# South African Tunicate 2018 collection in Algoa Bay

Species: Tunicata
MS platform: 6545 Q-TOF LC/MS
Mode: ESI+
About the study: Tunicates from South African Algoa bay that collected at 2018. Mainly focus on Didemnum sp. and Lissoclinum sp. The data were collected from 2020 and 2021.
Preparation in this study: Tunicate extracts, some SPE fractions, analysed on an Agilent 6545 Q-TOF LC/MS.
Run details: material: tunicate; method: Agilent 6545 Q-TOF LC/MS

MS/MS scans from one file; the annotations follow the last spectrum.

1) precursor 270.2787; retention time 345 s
54.0334 / 4 C3H4N+,
55.0548 / 5 C4H7+,
57.0560 / 7,
57.0691 / 26 C4H9+,
58.0656 / 100 C3H8N+,
70.0655 / 14 C4H8N+,
72.0810 / 19 C4H10N+,
77.0385 / 15,
84.0814 / 53 C5H10N+,
85.0847 / 8,
96.9361 / 9,
102.0903 / 12,
104.0470 / 14,
129.0646 / 5,
132.0546 / 8,
137.0982 / 4,
143.0835 / 11,
145.0642 / 7,
145.0889 / 3,
209.1261 / 12,
216.1453 / 8
2) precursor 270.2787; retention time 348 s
53.0385 / 16 C4H5+,
55.0551 / 10 C4H7+,
57.0692 / 57 C4H9+,
58.0656 / 100 C3H8N+,
69.0566 / 9,
70.0653 / 28 C4H8N+,
72.0809 / 31 C4H10N+,
83.0832 / 7,
84.0809 / 14 C5H10N+,
92.0488 / 7,
105.0670 / 13,
106.0730 / 8,
124.0855 / 15,
129.0700 / 10,
148.0765 / 5,
162.0884 / 11,
175.1047 / 10,
200.1010 / 6,
202.1321 / 10,
227.1229 / 6,
238.1681 / 5,
240.0919 / 3
3) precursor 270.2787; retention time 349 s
55.0548 / 8 C4H7+,
57.0693 / 76 C4H9+,
58.0653 / 100 C3H8N+,
72.0798 / 16 C4H10N+,
79.0536 / 5 C6H7+,
84.0805 / 91 C5H10N+,
88.0228 / 7,
88.0777 / 21,
98.0704 / 7,
102.0913 / 16 C5H12NO+,
107.0580 / 12,
108.0671 / 7,
128.0600 / 15,
131.0861 / 10,
146.0592 / 14,
157.0497 / 4,
157.2068 / 5,
186.1010 / 11,
187.1152 / 16,
196.1207 / 9
4) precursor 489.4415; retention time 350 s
67.0548 / 23 C5H7+,
69.0695 / 27 C5H9+,
81.0695 / 71 C6H9+,
82.0638 / 34,
95.0854 / 24 C7H11+,
109.1012 / 34 C8H13+,
121.1003 / 40 C9H13+,
134.0879 / 21,
137.1328 / 31 C10H17+,
222.2189 / 37,
224.2370 / 60 C15H30N+,
248.1987 / 21,
250.2159 / 77 C16H28NO+,
302.2719 / 28 C20H34N2+•,
312.2570 / 32,
314.2650 / 22,
315.2797 / 26 C21H35N2+,
316.3000 / 29 C22H38N+,
372.3607 / 77 C26H46N+,
386.3766 / 100 C27H48N+,
387.3787 / 25,
471.4324 / 45 C31H55N2O+ loss of H2O
5) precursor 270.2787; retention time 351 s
57.0692 / 5 C4H9+,
58.0648 / 55 C3H8N+,
70.0647 / 2,
71.0848 / 4 C5H11+,
72.0810 / 15 C4H10N+,
73.0814 / 4,
79.0547 / 7 C6H7+,
84.0800 / 12 C5H10N+,
102.0906 / 6 C5H12NO+,
146.0698 / 3,
211.1078 / 3,
212.2349 / 4,
213.2406 / 5,
230.2497 / 3,
254.2521 / 2,
270.2786 / 100 C17H36NO+ precursor
6) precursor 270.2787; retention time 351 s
53.0396 / 12,
57.0705 / 42 C4H9+,
58.0654 / 100 C3H8N+,
62.0584 / 9,
71.0727 / 8,
72.0801 / 11 C4H10N+,
84.0807 / 12 C5H10N+,
119.0473 / 11,
158.1058 / 4,
158.9153 / 9,
171.0787 / 7,
173.0561 / 12,
184.1118 / 6
7) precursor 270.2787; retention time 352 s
55.0550 / 11 C4H7+,
57.0556 / 9,
57.0705 / 24 C4H9+,
58.0655 / 100 C3H8N+,
72.0806 / 4,
79.0547 / 15 C6H7+,
84.0806 / 44 C5H10N+,
85.0826 / 8,
107.0862 / 8 C8H11+,
110.9880 / 8,
111.0906 / 14,
140.8713 / 6,
158.0714 / 7,
170.0966 / 4,
185.0969 / 12,
205.0580 / 9,
214.2525 / 5 C14H32N+ loss of C3H4O,
215.1258 / 15
8) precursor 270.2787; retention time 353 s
55.0549 / 17 C4H7+,
56.0500 / 17 C3H6N+,
57.0702 / 68 C4H9+,
58.0650 / 100 C3H8N+,
59.0680 / 5,
59.9912 / 4,
70.0653 / 9 C4H8N+,
71.0735 / 18,
71.0852 / 10 C5H11+,
72.0805 / 7 C4H10N+,
84.0436 / 5,
84.0806 / 32 C5H10N+,
85.0845 / 9,
96.0794 / 12,
110.0853 / 17,
197.1291 / 16
9) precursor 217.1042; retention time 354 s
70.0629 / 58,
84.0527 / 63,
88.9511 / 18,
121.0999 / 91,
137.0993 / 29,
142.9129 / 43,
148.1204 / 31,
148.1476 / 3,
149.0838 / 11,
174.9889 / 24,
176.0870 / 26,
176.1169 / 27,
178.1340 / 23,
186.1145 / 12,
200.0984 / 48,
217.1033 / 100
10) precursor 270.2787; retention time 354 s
57.0703 / 11 C4H9+,
58.0652 / 38 C3H8N+,
62.0595 / 9 C2H8NO+,
70.0651 / 9 C4H8N+,
72.0807 / 9 C4H10N+,
74.0581 / 7,
84.0808 / 22 C5H10N+,
102.0899 / 4,
106.0863 / 8,
133.0991 / 7,
134.8980 / 4,
173.0738 / 1,
173.1014 / 4,
190.1089 / 1,
212.0782 / 4,
212.2364 / 18 C14H30N+ loss of C3H6O,
217.1064 / 2,
225.1588 / 3,
227.1793 / 4,
253.1047 / 5,
270.2796 / 100 C17H36NO+ precursor
11) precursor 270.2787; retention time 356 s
57.0692 / 33 C4H9+,
58.0652 / 100 C3H8N+,
70.0651 / 14 C4H8N+,
71.0749 / 5,
71.0861 / 5 C5H11+,
72.0797 / 13 C4H10N+,
84.0801 / 32 C5H10N+,
107.0839 / 16,
110.0956 / 12 C7H12N+,
118.0419 / 18,
120.0750 / 6,
129.0695 / 6,
134.0964 / 4,
149.0691 / 14,
153.0689 / 12,
160.0811 / 5,
169.0729 / 4
12) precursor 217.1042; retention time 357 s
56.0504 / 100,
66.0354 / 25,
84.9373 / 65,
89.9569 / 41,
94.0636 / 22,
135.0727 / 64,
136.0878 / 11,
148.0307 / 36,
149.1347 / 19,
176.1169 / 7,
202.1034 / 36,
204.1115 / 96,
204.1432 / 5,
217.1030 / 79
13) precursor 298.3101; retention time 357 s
55.0533 / 15 C4H7+,
57.0695 / 100 C4H9+,
58.0658 / 63 C3H8N+,
59.0497 / 11 C3H7O+,
72.0803 / 86 C4H10N+,
84.0826 / 29,
105.0436 / 10,
131.0837 / 22,
164.8728 / 28,
169.1045 / 9,
177.1145 / 10,
193.0354 / 17
14) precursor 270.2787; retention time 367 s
57.0704 / 6 C4H9+,
58.0655 / 17 C3H8N+,
72.0800 / 5 C4H10N+,
84.0807 / 6 C5H10N+,
100.0759 / 4 C5H10NO+,
102.0915 / 9 C5H12NO+,
109.0994 / 4,
116.0525 / 4,
119.0851 / 4,
124.0852 / 5,
170.1084 / 5,
173.1320 / 4,
180.1711 / 3,
186.1243 / 5,
186.2189 / 2,
190.1088 / 4,
212.2369 / 5 C14H30N+ loss of C3H6O,
215.1419 / 5,
216.1207 / 2,
228.1501 / 1,
254.2525 / 2,
270.2792 / 100 C17H36NO+ precursor
15) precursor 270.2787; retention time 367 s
56.0487 / 11 C3H6N+,
57.0572 / 12,
57.0698 / 36 C4H9+,
58.0655 / 100 C3H8N+,
59.0678 / 12,
70.0651 / 9 C4H8N+,
79.0532 / 15 C6H7+,
84.0813 / 36 C5H10N+,
85.1007 / 3,
88.0760 / 9 C4H10NO+,
91.0547 / 7,
106.0617 / 10,
108.9724 / 10,
114.0846 / 7,
138.9152 / 12,
143.0869 / 11,
161.0956 / 8,
163.0952 / 16,
173.0515 / 16,
227.1762 / 11
16) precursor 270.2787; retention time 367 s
57.0581 / 32,
57.0692 / 27 C4H9+,
58.0656 / 100 C3H8N+,
59.0702 / 21,
67.0556 / 23,
84.0806 / 5 C5H10N+,
115.0545 / 14,
130.0735 / 8,
189.1181 / 15,
206.1042 / 13
17) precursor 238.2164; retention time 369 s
53.0391 / 6 C4H5+,
57.0707 / 14 C4H9+,
58.0728 / 24,
67.0297 / 23,
67.0415 / 30,
68.0500 / 10 C4H6N+,
77.0367 / 8,
80.0490 / 100 C5H6N+,
81.0530 / 11,
84.0422 / 14,
91.0544 / 78 C7H7+,
93.0550 / 9,
93.0686 / 21,
94.0649 / 20 C6H8N+,
108.0825 / 40,
127.0523 / 21,
129.0692 / 23,
142.0776 / 7,
155.0869 / 9,
183.0893 / 14,
195.0750 / 8,
220.2030 / 18
18) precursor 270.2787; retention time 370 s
55.0555 / 3,
57.0705 / 6 C4H9+,
58.0648 / 15 C3H8N+,
71.0868 / 6,
72.0451 / 6 C3H6NO+,
81.0695 / 7 C6H9+,
84.0799 / 21 C5H10N+,
85.0830 / 7,
95.0855 / 7 C7H11+,
101.0816 / 3,
102.0912 / 13 C5H12NO+,
106.0854 / 4,
121.0996 / 5,
124.0857 / 7,
145.0763 / 3,
158.1532 / 4 C9H20NO+,
173.0775 / 4,
192.1153 / 4,
224.9113 / 3,
254.1127 / 6,
257.1518 / 3,
270.2787 / 100 C17H36NO+ precursor
19) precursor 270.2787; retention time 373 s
57.0706 / 46 C4H9+,
58.0656 / 100 C3H8N+,
59.0654 / 16,
70.0647 / 18 C4H8N+,
80.0360 / 8,
84.0800 / 36 C5H10N+,
93.0693 / 14 C7H9+,
123.0774 / 19,
156.0672 / 14,
175.0985 / 13,
187.1070 / 10,
230.1392 / 9
20) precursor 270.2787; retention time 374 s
55.0549 / 20 C4H7+,
57.0699 / 63 C4H9+,
58.0653 / 100 C3H8N+,
72.0800 / 13 C4H10N+,
84.0809 / 32 C5H10N+,
93.0683 / 16,
108.0527 / 5,
144.0818 / 12,
146.0697 / 5,
148.0846 / 8,
162.0861 / 19,
167.0776 / 11,
204.1256 / 6,
255.1052 / 4
21) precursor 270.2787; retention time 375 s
57.0698 / 44 C4H9+,
58.0656 / 100 C3H8N+,
71.0843 / 7,
84.0808 / 82 C5H10N+,
96.0443 / 14,
119.8765 / 4,
121.0755 / 7,
145.0763 / 9,
147.0913 / 11,
150.1014 / 23,
174.1067 / 4,
176.1169 / 4,
182.9277 / 5,
213.0878 / 4
22) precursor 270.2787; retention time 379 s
57.0329 / 13 C3H5O+,
57.0565 / 28,
57.0698 / 100 C4H9+,
58.0655 / 97 C3H8N+,
59.0687 / 28,
72.0809 / 8 C4H10N+,
84.0804 / 72 C5H10N+,
102.0903 / 9,
133.0762 / 5,
169.0961 / 17,
171.0717 / 15,
180.9149 / 3,
188.1014 / 4,
188.2015 / 4,
202.1580 / 15,
213.1118 / 7
23) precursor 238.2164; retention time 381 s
55.0537 / 14 C4H7+,
56.0504 / 4 C3H6N+,
57.0698 / 27 C4H9+,
58.0718 / 4,
67.0530 / 8,
68.0492 / 7 C4H6N+,
69.0576 / 7,
80.0493 / 100 C5H6N+,
81.0562 / 11,
81.0696 / 17 C6H9+,
85.1014 / 4 C6H13+,
89.0601 / 11,
91.0538 / 12 C7H7+,
93.0689 / 18 C7H9+,
94.0645 / 23 C6H8N+,
98.0601 / 6 C5H8NO+,
106.0774 / 5,
108.0806 / 19 C7H10N+,
122.0958 / 6 C8H12N+,
136.1119 / 5 C9H14N+,
220.2067 / 8 C15H26N+ loss of H2O,
238.2154 / 10 C15H28NO+ precursor
24) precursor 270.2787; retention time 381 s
55.0537 / 13 C4H7+,
57.0693 / 100 C4H9+,
58.0658 / 87 C3H8N+,
59.0678 / 10,
67.0531 / 8,
71.0857 / 13 C5H11+,
84.0808 / 24 C5H10N+,
85.0843 / 30,
105.0443 / 5,
117.0691 / 7,
121.0767 / 7,
137.0697 / 3,
155.0880 / 4,
159.0639 / 15,
172.0850 / 12,
172.1139 / 3,
188.0919 / 6,
214.1626 / 4
25) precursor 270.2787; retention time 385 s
55.0524 / 6,
57.0570 / 35,
57.0691 / 13 C4H9+,
58.0656 / 100 C3H8N+,
65.0273 / 10,
70.0644 / 41 C4H8N+,
72.0799 / 11 C4H10N+,
84.0814 / 51 C5H10N+,
89.0390 / 14,
102.0905 / 5 C5H12NO+,
106.0851 / 16,
149.0678 / 18,
156.0911 / 11,
158.0704 / 4,
172.0982 / 15,
174.0754 / 13,
174.1032 / 22,
211.7889 / 6

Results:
1 (270.2787): Ion formula C17H36NO+; adduct and structure open.
2 (270.2787): Ion formula C17H36NO+; adduct and structure open.
3 (270.2787): Ion formula C17H36NO+; adduct and structure open.
4 (489.4415): Best ion formula, uncertain: C31H57N2O2+.
5 (270.2787): Ion formula C17H36NO+; adduct and structure open.
6 (270.2787): Ion formula C17H36NO+; adduct and structure open.
7 (270.2787): Ion formula C17H36NO+; adduct and structure open.
8 (270.2787): Ion formula C17H36NO+; adduct and structure open.
9 (217.1042): No annotation.
10 (270.2787): Ion formula C17H36NO+; adduct and structure open.
11 (270.2787): Ion formula C17H36NO+; adduct and structure open.
12 (217.1042): Not annotated.
13 (298.3101): Ion formula C19H40NO+; adduct and structure open.
14 (270.2787): Ion formula C17H36NO+; adduct and structure open.
15 (270.2787): Ion formula C17H36NO+; adduct and structure open.
16 (270.2787): Ion formula C17H36NO+; adduct and structure open.
17 (238.2164): Ion formula C15H28NO+; adduct and structure open.
18 (270.2787): Ion formula C17H36NO+; adduct and structure open.
19 (270.2787): Ion formula C17H36NO+; adduct and structure open.
20 (270.2787): Ion formula C17H36NO+; adduct and structure open.
21 (270.2787): Ion formula C17H36NO+; adduct and structure open.
22 (270.2787): Ion formula C17H36NO+; adduct and structure open.
23 (238.2164): Likely formula C15H27NO ([M+H]+, ion C15H28NO+).
24 (270.2787): Ion formula C17H36NO+; adduct and structure open.
25 (270.2787): Ion formula C17H36NO+; adduct and structure open.
